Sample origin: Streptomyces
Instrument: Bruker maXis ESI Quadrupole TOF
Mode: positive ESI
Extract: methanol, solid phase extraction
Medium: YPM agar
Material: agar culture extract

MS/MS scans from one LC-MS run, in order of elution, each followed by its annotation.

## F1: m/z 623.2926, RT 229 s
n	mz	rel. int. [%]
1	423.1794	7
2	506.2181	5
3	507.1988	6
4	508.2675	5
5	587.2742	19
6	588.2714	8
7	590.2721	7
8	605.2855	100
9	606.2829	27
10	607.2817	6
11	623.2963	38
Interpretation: C36H43F3N2O2P+ fits the precursor and fragments; [M+H]+ of C36H42F3N2O2P. Structure not assigned.
Peak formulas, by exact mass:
- 507.1988 C29H30F2N2O2P+
- 606.2829 C36H40F3NO2P+ (loss of NH3)
- 623.2963 C36H43F3N2O2P+ (precursor)

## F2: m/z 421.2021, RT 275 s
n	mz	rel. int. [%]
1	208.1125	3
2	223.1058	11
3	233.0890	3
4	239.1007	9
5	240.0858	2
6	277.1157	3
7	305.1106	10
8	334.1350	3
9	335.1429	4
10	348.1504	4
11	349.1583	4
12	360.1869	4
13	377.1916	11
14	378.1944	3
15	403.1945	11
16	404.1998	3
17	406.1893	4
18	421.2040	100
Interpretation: Not annotated.

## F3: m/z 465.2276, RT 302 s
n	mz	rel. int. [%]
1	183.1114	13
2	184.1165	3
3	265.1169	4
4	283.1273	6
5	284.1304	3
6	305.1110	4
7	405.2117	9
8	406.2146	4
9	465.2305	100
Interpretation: Ion C20H34N4NaO7+, likely [M+Na]+ of C20H34N4O7; structure open. Confidence 0.94.
Candidates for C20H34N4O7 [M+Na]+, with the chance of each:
- CC(=O)N(O)CCCCCNC(=O)CCC(=O)N(O)CCCCCN1C(=O)CCC1=O (in silico) (22%)
- none of these (78%)
Peak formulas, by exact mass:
- 284.1304 C17H18NO3+
- 405.2117 C18H30N4NaO5+ (loss of C2H4O2)
- 465.2305 C20H34N4NaO7+ (precursor)

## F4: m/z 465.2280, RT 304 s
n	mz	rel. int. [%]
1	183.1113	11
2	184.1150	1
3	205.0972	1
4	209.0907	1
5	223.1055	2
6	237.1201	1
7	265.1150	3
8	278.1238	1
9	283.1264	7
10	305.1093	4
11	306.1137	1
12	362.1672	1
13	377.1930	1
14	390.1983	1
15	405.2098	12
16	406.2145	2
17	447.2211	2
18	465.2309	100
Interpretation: Ion C20H34N4NaO7+, likely [M+Na]+ of C20H34N4O7; structure open. Confidence 0.92.
Candidates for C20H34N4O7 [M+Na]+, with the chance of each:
- CC(=O)N(O)CCCCCNC(=O)CCC(=O)N(O)CCCCCN1C(=O)CCC1=O (in silico) (22%)
- none of these (78%)
Peak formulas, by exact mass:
- 362.1672 C16H25N3NaO5+
- 390.1983 C18H29N3NaO5+ (loss of C2H5NO2)
- 405.2098 C18H30N4NaO5+ (loss of C2H4O2)
- 447.2211 C20H32N4NaO6+ (loss of H2O)
- 465.2309 C20H34N4NaO7+ (precursor)

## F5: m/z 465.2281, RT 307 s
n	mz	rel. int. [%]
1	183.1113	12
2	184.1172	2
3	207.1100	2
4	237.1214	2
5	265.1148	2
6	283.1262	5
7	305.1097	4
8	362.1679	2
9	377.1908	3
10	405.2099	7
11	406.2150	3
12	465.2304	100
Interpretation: Ion C20H34N4NaO7+, likely [M+Na]+ of C20H34N4O7; structure open. Confidence 0.93.
Candidates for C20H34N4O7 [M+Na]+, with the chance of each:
- CC(=O)N(O)CCCCCNC(=O)CCC(=O)N(O)CCCCCN1C(=O)CCC1=O (in silico) (22%)
- none of these (78%)
Peak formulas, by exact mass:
- 405.2099 C18H30N4NaO5+ (loss of C2H4O2)
- 465.2304 C20H34N4NaO7+ (precursor)

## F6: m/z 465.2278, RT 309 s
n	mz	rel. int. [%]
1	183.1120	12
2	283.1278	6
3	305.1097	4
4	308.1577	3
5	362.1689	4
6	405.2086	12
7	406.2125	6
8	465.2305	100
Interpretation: Ion C20H34N4NaO7+, likely [M+Na]+ of C20H34N4O7; structure open. Confidence 0.93.
Candidates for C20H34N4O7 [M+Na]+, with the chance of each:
- CC(=O)N(O)CCCCCNC(=O)CCC(=O)N(O)CCCCCN1C(=O)CCC1=O (in silico) (22%)
- none of these (78%)
Peak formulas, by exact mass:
- 308.1577 C13H23N3NaO4+
- 405.2086 C18H30N4NaO5+ (loss of C2H4O2)
- 465.2305 C20H34N4NaO7+ (precursor)

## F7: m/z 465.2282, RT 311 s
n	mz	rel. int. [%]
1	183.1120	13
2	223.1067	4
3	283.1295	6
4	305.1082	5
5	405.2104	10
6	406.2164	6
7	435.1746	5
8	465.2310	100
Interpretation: Ion C20H34N4NaO7+, likely [M+Na]+ of C20H34N4O7; structure open. Confidence 0.92.
Candidates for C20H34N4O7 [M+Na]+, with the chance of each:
- CC(=O)N(O)CCCCCNC(=O)CCC(=O)N(O)CCCCCN1C(=O)CCC1=O (in silico) (22%)
- none of these (78%)
Peak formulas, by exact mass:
- 405.2104 C18H30N4NaO5+ (loss of C2H4O2)
- 465.2310 C20H34N4NaO7+ (precursor)

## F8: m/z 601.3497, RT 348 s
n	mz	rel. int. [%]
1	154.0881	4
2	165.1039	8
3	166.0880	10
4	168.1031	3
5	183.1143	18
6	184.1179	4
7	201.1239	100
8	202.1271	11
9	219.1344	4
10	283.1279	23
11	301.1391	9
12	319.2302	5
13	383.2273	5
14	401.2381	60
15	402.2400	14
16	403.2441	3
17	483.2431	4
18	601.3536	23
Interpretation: [M+H]+ of deferrioxamine E (C27H48N6O9); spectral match. O=C1CCC(=O)N(O)CCCCCNC(=O)CCC(=O)N(O)CCCCCNC(=O)CCC(=O)N(O)CCCCCN1.
Peak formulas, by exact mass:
- 154.0881 C8H12NO2+
- 165.1039 C9H13N2O+
- 166.0880 C9H12NO2+
- 168.1031 C9H14NO2+
- 183.1143 C9H15N2O2+
- 201.1239 C9H17N2O3+
- 483.2431 C22H35N4O8+
- 601.3536 C27H49N6O9+ (precursor)

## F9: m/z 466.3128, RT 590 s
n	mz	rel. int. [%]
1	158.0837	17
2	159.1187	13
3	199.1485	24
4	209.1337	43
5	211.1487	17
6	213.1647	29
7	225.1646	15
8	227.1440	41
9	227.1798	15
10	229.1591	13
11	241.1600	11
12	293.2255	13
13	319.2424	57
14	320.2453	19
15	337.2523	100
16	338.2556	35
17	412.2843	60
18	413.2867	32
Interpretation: Formula C26H43NO6, ion [M+H]+. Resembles glycocholic acid (CC(CCC(=O)NCC(=O)O)C1CCC2C3C(O)CC4CC(O)CCC4(C)C3CC(O)C12C) but not peak for peak; possibly an isomer. The isomer glycohyocholic acid (CC(CCC(=O)NCC(=O)O)C1CCC2C3C(O)C(O)C4CC(O)CCC4(C)C3CCC12C) fits about as well.
Peak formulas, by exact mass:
- 159.1187 C12H15+
- 199.1485 C15H19+
- 209.1337 C16H17+
- 211.1487 C16H19+
- 213.1647 C16H21+
- 225.1646 C17H21+
- 227.1440 C16H19O+
- 227.1798 C17H23+
- 229.1591 C16H21O+
- 241.1600 C17H21O+
- 319.2424 C24H31+
- 337.2523 C24H33O+
- 412.2843 C26H38NO3+ (loss of 3 H2O)
- 413.2867 C23H41O6+ (loss of C3H3N)

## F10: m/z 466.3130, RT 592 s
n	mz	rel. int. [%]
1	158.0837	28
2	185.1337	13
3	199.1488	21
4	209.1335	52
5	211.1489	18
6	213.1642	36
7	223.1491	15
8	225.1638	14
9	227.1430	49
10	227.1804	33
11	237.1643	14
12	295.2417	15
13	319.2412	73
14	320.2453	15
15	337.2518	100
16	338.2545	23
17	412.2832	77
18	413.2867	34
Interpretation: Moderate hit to glycocholic acid, C1C(O)C2C(CC(O)C3(C)C(C(C)CCC(=O)NCC(=O)O)CCC23)C2(C)CCC(O)CC12; C26H43NO6 as [M+H]+. The formula is firmer than the structure.
Peak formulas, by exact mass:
- 185.1337 C14H17+
- 199.1488 C15H19+
- 209.1335 C16H17+
- 211.1489 C16H19+
- 213.1642 C16H21+
- 223.1491 C17H19+
- 225.1638 C17H21+
- 227.1430 C16H19O+
- 227.1804 C17H23+
- 237.1643 C18H21+
- 319.2412 C24H31+
- 337.2518 C24H33O+
